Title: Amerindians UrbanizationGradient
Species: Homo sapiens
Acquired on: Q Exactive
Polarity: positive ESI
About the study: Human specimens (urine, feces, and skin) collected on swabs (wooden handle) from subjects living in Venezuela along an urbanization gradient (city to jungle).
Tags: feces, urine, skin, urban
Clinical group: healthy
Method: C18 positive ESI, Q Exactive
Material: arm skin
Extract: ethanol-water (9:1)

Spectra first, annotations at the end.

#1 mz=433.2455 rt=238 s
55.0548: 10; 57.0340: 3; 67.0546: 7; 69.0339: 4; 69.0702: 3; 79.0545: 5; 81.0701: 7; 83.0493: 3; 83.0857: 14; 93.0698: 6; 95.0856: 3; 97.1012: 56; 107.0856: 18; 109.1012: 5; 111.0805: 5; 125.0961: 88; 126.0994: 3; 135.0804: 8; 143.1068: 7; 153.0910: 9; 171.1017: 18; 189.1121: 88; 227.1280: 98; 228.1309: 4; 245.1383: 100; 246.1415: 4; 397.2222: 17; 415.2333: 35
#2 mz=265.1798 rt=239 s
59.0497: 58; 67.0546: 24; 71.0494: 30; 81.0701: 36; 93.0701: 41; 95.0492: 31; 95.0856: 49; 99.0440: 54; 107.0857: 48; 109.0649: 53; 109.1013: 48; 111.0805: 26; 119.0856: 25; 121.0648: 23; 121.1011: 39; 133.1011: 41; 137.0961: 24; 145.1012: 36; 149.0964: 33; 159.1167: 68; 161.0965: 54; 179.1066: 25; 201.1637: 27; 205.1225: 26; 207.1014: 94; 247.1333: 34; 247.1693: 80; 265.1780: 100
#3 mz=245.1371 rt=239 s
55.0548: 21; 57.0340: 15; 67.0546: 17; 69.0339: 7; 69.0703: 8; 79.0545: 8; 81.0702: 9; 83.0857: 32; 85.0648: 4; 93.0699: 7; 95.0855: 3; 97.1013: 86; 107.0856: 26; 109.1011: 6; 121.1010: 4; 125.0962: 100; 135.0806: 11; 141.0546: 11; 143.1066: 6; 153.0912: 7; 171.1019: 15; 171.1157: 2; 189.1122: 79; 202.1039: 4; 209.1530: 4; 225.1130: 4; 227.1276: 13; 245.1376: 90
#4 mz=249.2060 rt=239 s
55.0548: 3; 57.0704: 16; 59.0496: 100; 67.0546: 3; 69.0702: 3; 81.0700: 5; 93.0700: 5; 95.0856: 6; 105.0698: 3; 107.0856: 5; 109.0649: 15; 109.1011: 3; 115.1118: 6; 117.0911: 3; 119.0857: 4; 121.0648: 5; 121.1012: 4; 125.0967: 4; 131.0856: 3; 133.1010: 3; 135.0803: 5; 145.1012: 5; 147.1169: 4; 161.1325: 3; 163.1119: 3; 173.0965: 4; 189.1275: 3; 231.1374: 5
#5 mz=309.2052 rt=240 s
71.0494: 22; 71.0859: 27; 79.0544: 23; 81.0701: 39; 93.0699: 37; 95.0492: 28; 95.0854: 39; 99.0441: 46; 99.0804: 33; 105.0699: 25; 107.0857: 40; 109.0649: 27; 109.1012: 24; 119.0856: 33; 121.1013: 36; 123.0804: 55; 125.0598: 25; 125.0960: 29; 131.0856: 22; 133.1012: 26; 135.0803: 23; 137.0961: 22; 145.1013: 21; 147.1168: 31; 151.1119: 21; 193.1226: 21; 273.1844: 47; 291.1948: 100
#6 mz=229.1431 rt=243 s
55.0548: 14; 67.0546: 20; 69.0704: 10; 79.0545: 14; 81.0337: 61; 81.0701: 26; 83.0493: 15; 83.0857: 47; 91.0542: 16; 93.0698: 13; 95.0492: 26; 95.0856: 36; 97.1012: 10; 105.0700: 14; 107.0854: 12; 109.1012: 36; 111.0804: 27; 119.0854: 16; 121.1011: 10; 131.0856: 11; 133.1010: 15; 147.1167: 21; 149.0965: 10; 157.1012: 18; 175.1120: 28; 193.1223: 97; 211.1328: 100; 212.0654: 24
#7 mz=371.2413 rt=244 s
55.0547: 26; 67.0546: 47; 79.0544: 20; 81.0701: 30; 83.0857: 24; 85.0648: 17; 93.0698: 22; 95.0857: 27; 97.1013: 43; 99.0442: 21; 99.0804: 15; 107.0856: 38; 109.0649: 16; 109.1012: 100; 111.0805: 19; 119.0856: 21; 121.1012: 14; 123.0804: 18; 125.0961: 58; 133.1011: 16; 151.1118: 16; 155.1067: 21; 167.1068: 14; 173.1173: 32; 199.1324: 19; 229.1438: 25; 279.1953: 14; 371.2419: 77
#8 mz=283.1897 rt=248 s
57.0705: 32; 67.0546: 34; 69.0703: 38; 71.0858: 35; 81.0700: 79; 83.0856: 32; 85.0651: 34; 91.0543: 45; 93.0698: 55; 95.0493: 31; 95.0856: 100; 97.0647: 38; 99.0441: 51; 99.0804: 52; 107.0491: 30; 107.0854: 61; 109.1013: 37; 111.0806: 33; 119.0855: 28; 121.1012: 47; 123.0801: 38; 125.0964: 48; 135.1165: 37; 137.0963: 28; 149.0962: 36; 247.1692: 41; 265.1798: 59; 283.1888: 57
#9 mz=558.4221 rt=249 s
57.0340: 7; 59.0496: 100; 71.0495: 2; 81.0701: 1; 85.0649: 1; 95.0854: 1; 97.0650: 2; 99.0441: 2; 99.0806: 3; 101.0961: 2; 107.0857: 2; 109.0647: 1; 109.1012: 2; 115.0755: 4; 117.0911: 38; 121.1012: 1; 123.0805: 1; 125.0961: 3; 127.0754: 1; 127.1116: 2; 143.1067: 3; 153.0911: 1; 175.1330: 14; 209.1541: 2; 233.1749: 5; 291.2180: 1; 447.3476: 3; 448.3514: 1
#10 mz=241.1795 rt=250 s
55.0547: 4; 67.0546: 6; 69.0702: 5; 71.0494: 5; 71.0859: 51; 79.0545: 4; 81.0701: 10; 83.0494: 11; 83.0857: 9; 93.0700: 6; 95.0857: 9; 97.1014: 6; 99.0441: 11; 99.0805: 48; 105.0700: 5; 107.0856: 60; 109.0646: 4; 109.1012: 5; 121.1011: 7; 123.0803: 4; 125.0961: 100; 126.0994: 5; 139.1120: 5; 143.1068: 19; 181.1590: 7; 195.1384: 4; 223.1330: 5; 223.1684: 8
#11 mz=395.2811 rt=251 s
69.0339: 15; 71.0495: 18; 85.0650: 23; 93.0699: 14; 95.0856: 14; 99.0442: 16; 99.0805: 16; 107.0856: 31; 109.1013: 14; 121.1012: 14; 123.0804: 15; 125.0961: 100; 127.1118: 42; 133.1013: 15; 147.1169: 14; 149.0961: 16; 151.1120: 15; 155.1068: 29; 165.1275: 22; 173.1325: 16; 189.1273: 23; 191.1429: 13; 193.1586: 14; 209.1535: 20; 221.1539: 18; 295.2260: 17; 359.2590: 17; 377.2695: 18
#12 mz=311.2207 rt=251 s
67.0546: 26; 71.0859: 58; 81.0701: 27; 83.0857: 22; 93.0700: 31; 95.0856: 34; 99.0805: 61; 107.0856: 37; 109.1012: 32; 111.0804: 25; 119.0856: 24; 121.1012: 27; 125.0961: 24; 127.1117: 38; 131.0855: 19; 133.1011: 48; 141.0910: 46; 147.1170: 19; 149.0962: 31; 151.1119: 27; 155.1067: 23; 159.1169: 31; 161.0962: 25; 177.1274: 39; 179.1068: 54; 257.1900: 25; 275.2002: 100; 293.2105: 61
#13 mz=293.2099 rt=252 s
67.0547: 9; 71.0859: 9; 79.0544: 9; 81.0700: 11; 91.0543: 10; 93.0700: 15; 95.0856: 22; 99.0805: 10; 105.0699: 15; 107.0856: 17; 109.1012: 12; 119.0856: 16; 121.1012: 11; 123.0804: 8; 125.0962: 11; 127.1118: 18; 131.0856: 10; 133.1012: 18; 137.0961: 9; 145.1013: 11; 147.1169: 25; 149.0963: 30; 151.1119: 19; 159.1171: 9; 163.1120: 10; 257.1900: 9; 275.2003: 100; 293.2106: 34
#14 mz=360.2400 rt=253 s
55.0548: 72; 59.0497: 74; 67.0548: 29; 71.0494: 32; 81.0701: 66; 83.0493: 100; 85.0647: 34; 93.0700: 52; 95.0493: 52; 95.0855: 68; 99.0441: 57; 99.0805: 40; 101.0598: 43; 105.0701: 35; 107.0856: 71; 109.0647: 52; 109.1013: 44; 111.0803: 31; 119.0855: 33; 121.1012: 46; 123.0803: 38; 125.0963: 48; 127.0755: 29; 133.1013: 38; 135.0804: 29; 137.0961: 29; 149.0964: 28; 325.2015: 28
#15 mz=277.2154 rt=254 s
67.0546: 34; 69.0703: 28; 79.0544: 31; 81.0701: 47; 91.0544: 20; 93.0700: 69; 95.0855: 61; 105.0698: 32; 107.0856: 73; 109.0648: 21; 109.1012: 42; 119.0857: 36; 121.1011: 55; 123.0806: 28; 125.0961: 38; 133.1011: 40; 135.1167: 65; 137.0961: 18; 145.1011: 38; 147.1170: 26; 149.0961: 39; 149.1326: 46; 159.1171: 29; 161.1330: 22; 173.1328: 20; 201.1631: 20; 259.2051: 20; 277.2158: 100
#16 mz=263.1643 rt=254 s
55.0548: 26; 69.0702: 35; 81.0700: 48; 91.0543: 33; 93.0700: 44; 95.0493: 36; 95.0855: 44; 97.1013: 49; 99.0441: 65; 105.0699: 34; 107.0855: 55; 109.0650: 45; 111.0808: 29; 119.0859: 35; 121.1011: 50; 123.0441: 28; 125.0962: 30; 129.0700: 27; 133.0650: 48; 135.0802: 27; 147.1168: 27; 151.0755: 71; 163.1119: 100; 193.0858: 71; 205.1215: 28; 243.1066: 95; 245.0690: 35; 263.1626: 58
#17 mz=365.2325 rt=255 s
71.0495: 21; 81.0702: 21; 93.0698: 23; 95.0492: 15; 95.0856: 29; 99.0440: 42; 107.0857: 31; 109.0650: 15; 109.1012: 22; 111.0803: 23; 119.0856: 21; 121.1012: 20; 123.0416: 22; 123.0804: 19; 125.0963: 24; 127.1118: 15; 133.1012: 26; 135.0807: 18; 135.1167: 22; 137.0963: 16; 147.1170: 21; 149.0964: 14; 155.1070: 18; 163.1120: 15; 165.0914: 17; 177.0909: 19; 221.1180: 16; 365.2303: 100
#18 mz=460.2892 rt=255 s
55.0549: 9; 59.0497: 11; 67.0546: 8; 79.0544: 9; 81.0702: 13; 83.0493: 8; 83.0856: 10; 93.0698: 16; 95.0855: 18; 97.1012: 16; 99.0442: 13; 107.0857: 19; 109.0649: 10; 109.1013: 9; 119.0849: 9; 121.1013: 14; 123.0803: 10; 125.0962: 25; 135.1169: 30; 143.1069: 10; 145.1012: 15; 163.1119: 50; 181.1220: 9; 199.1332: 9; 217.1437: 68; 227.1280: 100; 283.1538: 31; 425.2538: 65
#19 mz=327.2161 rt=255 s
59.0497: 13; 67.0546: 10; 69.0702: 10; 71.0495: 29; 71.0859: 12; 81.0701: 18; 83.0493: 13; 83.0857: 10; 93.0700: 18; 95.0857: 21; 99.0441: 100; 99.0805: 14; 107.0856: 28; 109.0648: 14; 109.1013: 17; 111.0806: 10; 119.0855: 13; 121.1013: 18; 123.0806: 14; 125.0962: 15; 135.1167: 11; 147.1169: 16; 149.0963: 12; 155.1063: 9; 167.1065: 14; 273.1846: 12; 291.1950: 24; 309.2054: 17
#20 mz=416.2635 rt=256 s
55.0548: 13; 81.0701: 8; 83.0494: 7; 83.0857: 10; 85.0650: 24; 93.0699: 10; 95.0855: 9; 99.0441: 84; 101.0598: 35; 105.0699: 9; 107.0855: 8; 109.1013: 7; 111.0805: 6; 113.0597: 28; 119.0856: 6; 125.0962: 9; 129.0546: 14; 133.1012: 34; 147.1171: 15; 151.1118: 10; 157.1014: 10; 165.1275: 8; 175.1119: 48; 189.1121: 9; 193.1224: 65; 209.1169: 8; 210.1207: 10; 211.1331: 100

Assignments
1 (433.2455): Tentative composition C21H37O9+.
Peaks: 55.0548 = C4H7+; 67.0546 = C5H7+; 69.0339 = C4H5O+; 79.0545 = C6H7+; 81.0701 = C6H9+; 83.0857 = C6H11+; 93.0698 = C7H9+; 97.1012 = C7H13+; 107.0856 = C8H11+; 109.1012 = C8H13+; 111.0805 = C7H11O+; 135.0804 = C9H11O+; 143.1068 = C8H15O2+; 153.0910 = C9H13O2+; 171.1017 = C9H15O3+; 189.1121 = C9H17O4+; 227.1280 = C12H19O4+; 245.1383 = C12H21O5+ (C9H16O4 lost); 397.2222 = C21H33O7+ (2 H2O lost); 415.2333 = C21H35O8+ (H2O lost)
2 (265.1798): Ion formula C16H25O3+; adduct and structure open. Estimated probability 0.99.
Peaks: 59.0497 = C3H7O+; 67.0546 = C5H7+ (C11H18O3 lost); 71.0494 = C4H7O+ (C12H18O2 lost); 81.0701 = C6H9+ (C10H16O3 lost); 93.0701 = C7H9+ (C9H16O3 lost); 95.0492 = C6H7O+ (C10H18O2 lost); 95.0856 = C7H11+ (C9H14O3 lost); 99.0440 = C5H7O2+ (C11H18O lost); 107.0857 = C8H11+ (C8H14O3 lost); 109.0649 = C7H9O+ (C9H16O2 lost); 109.1013 = C8H13+ (C8H12O3 lost); 111.0805 = C7H11O+ (C9H14O2 lost); 119.0856 = C9H11+ (C7H14O3 lost); 121.0648 = C8H9O+ (C8H16O2 lost); 137.0961 = C9H13O+ (C7H12O2 lost); 145.1012 = C11H13+ (C5H12O3 lost); 149.0964 = C10H13O+ (C6H12O2 lost); 159.1167 = C12H15+ (C4H10O3 lost); 161.0965 = C11H13O+ (C5H12O2 lost); 179.1066 = C11H15O2+ (C5H10O lost); 201.1637 = C15H21+ (CH2O2 + H2O lost); 205.1225 = C13H17O2+ (C3H8O lost); 207.1014 = C12H15O3+ (C4H10 lost); 247.1693 = C16H23O2+ (H2O lost); 265.1780 = precursor
3 (245.1371): Ion formula C12H21O5+; adduct and structure open.
Peaks: 55.0548 = C4H7+ (C8H14O5 lost); 57.0340 = C3H5O+ (C9H16O4 lost); 67.0546 = C5H7+ (C7H14O5 lost); 69.0339 = C4H5O+ (C8H16O4 lost); 69.0703 = C5H9+ (C7H12O5 lost); 79.0545 = C6H7+ (C6H14O5 lost); 81.0702 = C6H9+ (C6H12O5 lost); 83.0857 = C6H11+ (C6H10O5 lost); 93.0699 = C7H9+ (C5H12O5 lost); 97.1013 = C7H13+ (C5H8O5 lost); 107.0856 = C8H11+ (C4H10O5 lost); 109.1011 = C8H13+ (C4H8O5 lost); 135.0806 = C9H11O+ (C3H10O4 lost); 141.0546 = C7H9O3+ (C5H12O2 lost); 143.1066 = C8H15O2+ (C4H6O3 lost); 153.0912 = C9H13O2+ (C3H8O3 lost); 171.1019 = C9H15O3+ (C3H6O2 lost); 189.1122 = C9H17O4+ (C3H4O lost); 227.1276 = C12H19O4+ (H2O lost); 245.1376 = precursor
4 (249.2060): C13H29O4+; most likely C13H28O4 as [M+H]+. No structure assigned. Class: Organooxygen compounds. Estimated probability 0.97.
Peaks: 57.0704 = C4H9+ (C9H20O4 lost); 59.0496 = C3H7O+ (C10H22O3 lost); 81.0700 = C6H9+ (C7H20O4 lost); 93.0700 = C7H9+ (C6H20O4 lost); 95.0856 = C7H11+ (C6H18O4 lost); 107.0856 = C8H11+ (C5H18O4 lost); 109.0649 = C7H9O+ (C6H20O3 lost); 115.1118 = C7H15O+ (C6H14O3 lost); 119.0857 = C9H11+ (C4H18O4 lost)
5 (309.2052): Not annotated.
6 (229.1431): Ion formula C12H21O4+; adduct and structure open.
Peaks: 55.0548 = C4H7+ (C8H14O4 lost); 67.0546 = C5H7+ (C7H14O4 lost); 69.0704 = C5H9+ (C7H12O4 lost); 79.0545 = C6H7+ (C6H14O4 lost); 81.0337 = C5H5O+ (C7H16O3 lost); 81.0701 = C6H9+ (C6H12O4 lost); 83.0493 = C5H7O+ (C7H14O3 lost); 83.0857 = C6H11+ (C6H10O4 lost); 91.0542 = C7H7+ (C5H14O4 lost); 93.0698 = C7H9+ (C5H12O4 lost); 95.0492 = C6H7O+ (C6H14O3 lost); 95.0856 = C7H11+ (C5H10O4 lost); 97.1012 = C7H13+ (C5H8O4 lost); 105.0700 = C8H9+ (C4H12O4 lost); 107.0854 = C8H11+ (C4H10O4 lost); 109.1012 = C8H13+ (C4H8O4 lost); 111.0804 = C7H11O+ (C5H10O3 lost); 119.0854 = C9H11+ (C3H10O4 lost); 131.0856 = C10H11+ (C2H10O4 lost); 147.1167 = C11H15+ (CH6O4 lost); 149.0965 = C10H13O+ (C2H8O3 lost); 157.1012 = C12H13+ (H8O4 lost); 175.1120 = C12H15O+ (3 H2O lost); 193.1223 = C12H17O2+ (2 H2O lost); 211.1328 = C12H19O3+ (H2O lost)
7 (371.2413): Ion formula C20H35O6+; adduct and structure open. This ion alone may not settle the call.
Peaks: 55.0547 = C4H7+; 67.0546 = C5H7+; 79.0544 = C6H7+; 81.0701 = C6H9+; 83.0857 = C6H11+; 85.0648 = C5H9O+; 93.0698 = C7H9+; 95.0857 = C7H11+; 97.1013 = C7H13+; 99.0442 = C5H7O2+; 99.0804 = C6H11O+; 107.0856 = C8H11+; 109.0649 = C7H9O+; 109.1012 = C8H13+; 111.0805 = C7H11O+; 119.0856 = C9H11+; 151.1118 = C10H15O+; 155.1067 = C9H15O2+; 167.1068 = C10H15O2+; 173.1173 = C9H17O3+ (C11H18O3 lost); 199.1324 = C11H19O3+ (C9H16O3 lost); 229.1438 = C12H21O4+ (C8H14O2 lost); 279.1953 = C17H27O3+ (C3H8O3 lost); 371.2419 = precursor
8 (283.1897): Ion formula C16H27O4+; adduct and structure open. Estimated probability 0.99.
Peaks: 57.0705 = C4H9+; 67.0546 = C5H7+; 69.0703 = C5H9+; 71.0858 = C5H11+; 81.0700 = C6H9+; 83.0856 = C6H11+; 85.0651 = C5H9O+ (C11H18O3 lost); 91.0543 = C7H7+ (C9H20O4 lost); 93.0698 = C7H9+ (C9H18O4 lost); 95.0493 = C6H7O+ (C10H20O3 lost); 95.0856 = C7H11+ (C9H16O4 lost); 97.0647 = C6H9O+ (C10H18O3 lost); 99.0441 = C5H7O2+ (C11H20O2 lost); 99.0804 = C6H11O+ (C10H16O3 lost); 107.0491 = C7H7O+ (C9H20O3 lost); 107.0854 = C8H11+ (C8H16O4 lost); 109.1013 = C8H13+ (C8H14O4 lost); 111.0806 = C7H11O+ (C9H16O3 lost); 119.0855 = C9H11+ (C7H16O4 lost); 135.1165 = C10H15+ (C6H12O4 lost); 137.0963 = C9H13O+ (C7H14O3 lost); 149.0962 = C10H13O+ (C6H14O3 lost); 247.1692 = C16H23O2+ (2 H2O lost); 265.1798 = C16H25O3+ (H2O lost); 283.1888 = precursor
9 (558.4221): C27H56O10, seen as [M+NH4]+; assigned to PPG (9), CC(O)COC(C)COC(C)COC(C)COC(C)COC(C)COC(C)COC(C)COC(C)CO. Class: Organooxygen compounds.
Peaks: 57.0340 = C3H5O+; 59.0496 = C3H7O+; 117.0911 = C6H13O2+; 175.1330 = C9H19O3+; 233.1749 = C12H25O4+
Candidates for C27H56O10 [M+NH4]+, with the chance of each: PPG (9), CC(O)COC(C)COC(C)COC(C)COC(C)COC(C)COC(C)COC(C)COC(C)CO (0.91); something else (0.09)
10 (241.1795): Level 3: related to FA 18:3;O, with -C4H6 (-54.0470 Da). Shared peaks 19, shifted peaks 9. Likely C14H24O3, observed as [M+H]+. Treat the relationship as a lead only.
Peaks: 55.0547 = C4H7+ (C10H18O3 lost); 67.0546 = C5H7+ (C9H18O3 lost); 69.0702 = C5H9+ (C9H16O3 lost); 71.0859 = C5H11+ (C9H14O3 lost); 79.0545 = C6H7+ (C8H18O3 lost); 81.0701 = C6H9+ (C8H16O3 lost); 83.0494 = C5H7O+ (C9H18O2 lost); 83.0857 = C6H11+ (C8H14O3 lost); 93.0700 = C7H9+ (C7H16O3 lost); 95.0857 = C7H11+ (C7H14O3 lost); 97.1014 = C7H13+ (C7H12O3 lost); 99.0805 = C6H11O+ (C8H14O2 lost); 105.0700 = C8H9+ (C6H16O3 lost); 107.0856 = C8H11+ (C6H14O3 lost); 109.0646 = C7H9O+ (C7H16O2 lost); 109.1012 = C8H13+ (C6H12O3 lost); 223.1684 = C14H23O2+ (H2O lost)
11 (395.2811): Ion formula C23H39O5+; adduct and structure open. Estimated probability 0.98.
Peaks: 69.0339 = C4H5O+; 71.0495 = C4H7O+; 85.0650 = C5H9O+; 93.0699 = C7H9+; 95.0856 = C7H11+; 99.0442 = C5H7O2+; 99.0805 = C6H11O+; 107.0856 = C8H11+; 109.1013 = C8H13+; 127.1118 = C8H15O+; 147.1169 = C11H15+; 149.0961 = C10H13O+; 151.1120 = C10H15O+; 155.1068 = C9H15O2+; 165.1275 = C11H17O+; 173.1325 = C13H17+; 189.1273 = C13H17O+; 191.1429 = C13H19O+; 193.1586 = C13H21O+; 209.1535 = C13H21O2+ (C10H18O3 lost); 221.1539 = C14H21O2+ (C9H18O3 lost); 295.2260 = C18H31O3+ (C5H8O2 lost); 359.2590 = C23H35O3+ (2 H2O lost); 377.2695 = C23H37O4+ (H2O lost)
12 (311.2207): Ion formula C18H31O4+; adduct and structure open.
Peaks: 67.0546 = C5H7+; 71.0859 = C5H11+; 81.0701 = C6H9+; 83.0857 = C6H11+; 93.0700 = C7H9+; 95.0856 = C7H11+; 99.0805 = C6H11O+; 107.0856 = C8H11+; 109.1012 = C8H13+; 111.0804 = C7H11O+; 119.0856 = C9H11+ (C9H20O4 lost); 127.1117 = C8H15O+ (C10H16O3 lost); 131.0855 = C10H11+ (C8H20O4 lost); 141.0910 = C8H13O2+ (C10H18O2 lost); 147.1170 = C11H15+ (C7H16O4 lost); 149.0962 = C10H13O+ (C8H18O3 lost); 151.1119 = C10H15O+ (C8H16O3 lost); 155.1067 = C9H15O2+ (C9H16O2 lost); 159.1169 = C12H15+ (C6H16O4 lost); 161.0962 = C11H13O+ (C7H18O3 lost); 177.1274 = C12H17O+ (C6H14O3 lost); 179.1068 = C11H15O2+ (C7H16O2 lost); 257.1900 = C18H25O+ (3 H2O lost); 275.2002 = C18H27O2+ (2 H2O lost); 293.2105 = C18H29O3+ (H2O lost)
13 (293.2099): Ion formula C18H29O3+; adduct and structure open.
Peaks: 67.0547 = C5H7+; 71.0859 = C5H11+; 79.0544 = C6H7+; 81.0700 = C6H9+; 91.0543 = C7H7+; 93.0700 = C7H9+; 95.0856 = C7H11+ (C11H18O3 lost); 99.0805 = C6H11O+ (C12H18O2 lost); 105.0699 = C8H9+ (C10H20O3 lost); 107.0856 = C8H11+ (C10H18O3 lost); 109.1012 = C8H13+ (C10H16O3 lost); 119.0856 = C9H11+ (C9H18O3 lost); 127.1118 = C8H15O+ (C10H14O2 lost); 131.0856 = C10H11+ (C8H18O3 lost); 137.0961 = C9H13O+ (C9H16O2 lost); 145.1013 = C11H13+ (C7H16O3 lost); 147.1169 = C11H15+ (C7H14O3 lost); 149.0963 = C10H13O+ (C8H16O2 lost); 151.1119 = C10H15O+ (C8H14O2 lost); 159.1171 = C12H15+ (C6H14O3 lost); 163.1120 = C11H15O+ (C7H14O2 lost); 257.1900 = C18H25O+ (2 H2O lost); 275.2003 = C18H27O2+ (H2O lost); 293.2106 = precursor
14 (360.2400): C18H34NO6+; most likely C18H30O6 as [M+NH4]+. No structure assigned.
Peaks: 55.0548 = C4H7+; 59.0497 = C3H7O+; 67.0548 = C5H7+; 71.0494 = C4H7O+; 81.0701 = C6H9+; 83.0493 = C5H7O+; 85.0647 = C5H9O+; 93.0700 = C7H9+; 95.0493 = C6H7O+; 95.0855 = C7H11+; 99.0441 = C5H7O2+; 99.0805 = C6H11O+; 101.0598 = C5H9O2+; 105.0701 = C8H9+; 107.0856 = C8H11+; 109.0647 = C7H9O+; 109.1013 = C8H13+; 111.0803 = C7H11O+; 119.0855 = C9H11+; 127.0755 = C7H11O2+; 135.0804 = C9H11O+; 137.0961 = C9H13O+; 149.0964 = C10H13O+; 325.2015 = C18H29O5+ (H2O + NH3 lost)
15 (277.2154): Ion formula C18H29O2+; adduct and structure open.
Peaks: 67.0546 = C5H7+; 69.0703 = C5H9+; 79.0544 = C6H7+ (C12H22O2 lost); 81.0701 = C6H9+ (C12H20O2 lost); 91.0544 = C7H7+ (C11H22O2 lost); 93.0700 = C7H9+ (C11H20O2 lost); 95.0855 = C7H11+ (C11H18O2 lost); 105.0698 = C8H9+ (C10H20O2 lost); 107.0856 = C8H11+ (C10H18O2 lost); 109.0648 = C7H9O+ (C11H20O lost); 109.1012 = C8H13+ (C10H16O2 lost); 119.0857 = C9H11+ (C9H18O2 lost); 135.1167 = C10H15+ (C8H14O2 lost); 137.0961 = C9H13O+ (C9H16O lost); 145.1011 = C11H13+ (C7H16O2 lost); 147.1170 = C11H15+ (C7H14O2 lost); 149.0961 = C10H13O+ (C8H16O lost); 149.1326 = C11H17+ (C7H12O2 lost); 159.1171 = C12H15+ (C6H14O2 lost); 161.1330 = C12H17+ (C6H12O2 lost); 173.1328 = C13H17+ (C5H12O2 lost); 201.1631 = C15H21+ (C3H8O2 lost); 259.2051 = C18H27O+ (H2O lost); 277.2158 = precursor
16 (263.1643): Ion formula C16H23O3+; adduct and structure open.
Peaks: 55.0548 = C4H7+; 69.0702 = C5H9+ (C11H14O3 lost); 81.0700 = C6H9+ (C10H14O3 lost); 91.0543 = C7H7+ (C9H16O3 lost); 93.0700 = C7H9+ (C9H14O3 lost); 95.0493 = C6H7O+ (C10H16O2 lost); 95.0855 = C7H11+ (C9H12O3 lost); 97.1013 = C7H13+ (C9H10O3 lost); 99.0441 = C5H7O2+ (C11H16O lost); 105.0699 = C8H9+ (C8H14O3 lost); 107.0855 = C8H11+ (C8H12O3 lost); 109.0650 = C7H9O+ (C9H14O2 lost); 111.0808 = C7H11O+ (C9H12O2 lost); 119.0859 = C9H11+ (C7H12O3 lost); 123.0441 = C7H7O2+ (C9H16O lost); 129.0700 = C10H9+ (C6H14O3 lost); 133.0650 = C9H9O+ (C7H14O2 lost); 135.0802 = C9H11O+ (C7H12O2 lost); 147.1168 = C11H15+ (C5H8O3 lost); 151.0755 = C9H11O2+ (C7H12O lost); 163.1119 = C11H15O+ (C5H8O2 lost); 193.0858 = C11H13O3+ (C5H10 lost); 205.1215 = C13H17O2+ (C3H6O lost); 263.1626 = precursor
17 (365.2325): Tentative composition C21H33O5+. Estimated probability 0.81.
Peaks: 71.0495 = C4H7O+; 81.0702 = C6H9+; 93.0698 = C7H9+; 95.0492 = C6H7O+; 95.0856 = C7H11+; 99.0440 = C5H7O2+; 107.0857 = C8H11+; 109.0650 = C7H9O+; 109.1012 = C8H13+; 111.0803 = C7H11O+; 119.0856 = C9H11+; 127.1118 = C8H15O+; 135.0807 = C9H11O+; 135.1167 = C10H15+; 137.0963 = C9H13O+; 147.1170 = C11H15+; 149.0964 = C10H13O+; 155.1070 = C9H15O2+; 163.1120 = C11H15O+; 165.0914 = C10H13O2+; 177.0909 = C11H13O2+ (C10H20O3 lost); 221.1180 = C13H17O3+ (C8H16O2 lost); 365.2303 = precursor
18 (460.2892): C23H42NO8+; most likely C23H38O8 as [M+NH4]+. No structure assigned.
Peaks: 55.0549 = C4H7+; 59.0497 = C3H7O+; 67.0546 = C5H7+; 79.0544 = C6H7+; 81.0702 = C6H9+; 83.0493 = C5H7O+; 83.0856 = C6H11+; 93.0698 = C7H9+; 95.0855 = C7H11+; 97.1012 = C7H13+; 99.0442 = C5H7O2+; 107.0857 = C8H11+; 109.0649 = C7H9O+; 109.1013 = C8H13+; 119.0849 = C9H11+; 135.1169 = C10H15+; 143.1069 = C8H15O2+; 145.1012 = C11H13+; 163.1119 = C11H15O+; 181.1220 = C11H17O2+; 199.1332 = C11H19O3+; 217.1437 = C11H21O4+; 227.1280 = C12H19O4+; 283.1538 = C15H23O5+ (C8H19NO3 lost); 425.2538 = C23H37O7+ (H2O + NH3 lost)
19 (327.2161): C18H31O5+; most likely C18H30O5 as [M+H]+. No structure assigned. Estimated probability 0.81.
Peaks: 59.0497 = C3H7O+; 67.0546 = C5H7+; 69.0702 = C5H9+; 71.0495 = C4H7O+; 71.0859 = C5H11+; 81.0701 = C6H9+; 83.0493 = C5H7O+; 83.0857 = C6H11+; 93.0700 = C7H9+; 95.0857 = C7H11+; 99.0441 = C5H7O2+; 99.0805 = C6H11O+; 107.0856 = C8H11+; 109.0648 = C7H9O+; 109.1013 = C8H13+; 111.0806 = C7H11O+; 119.0855 = C9H11+; 135.1167 = C10H15+ (C8H16O5 lost); 147.1169 = C11H15+ (C7H16O5 lost); 149.0963 = C10H13O+ (C8H18O4 lost); 155.1063 = C9H15O2+ (C9H16O3 lost); 167.1065 = C10H15O2+ (C8H16O3 lost); 273.1846 = C18H25O2+ (3 H2O lost); 291.1950 = C18H27O3+ (2 H2O lost); 309.2054 = C18H29O4+ (H2O lost)
20 (416.2635): C21H38NO7+; most likely C21H34O7 as [M+NH4]+. No structure assigned.
Peaks: 55.0548 = C4H7+; 81.0701 = C6H9+; 83.0494 = C5H7O+; 83.0857 = C6H11+; 85.0650 = C5H9O+; 93.0699 = C7H9+; 95.0855 = C7H11+; 99.0441 = C5H7O2+; 101.0598 = C5H9O2+; 105.0699 = C8H9+; 107.0855 = C8H11+; 109.1013 = C8H13+; 111.0805 = C7H11O+; 113.0597 = C6H9O2+; 119.0856 = C9H11+; 129.0546 = C6H9O3+; 147.1171 = C11H15+; 151.1118 = C10H15O+; 157.1014 = C12H13+; 165.1275 = C11H17O+; 175.1119 = C12H15O+; 189.1121 = C9H17O4+; 193.1224 = C12H17O2+; 209.1169 = C12H17O3+; 211.1331 = C12H19O3+
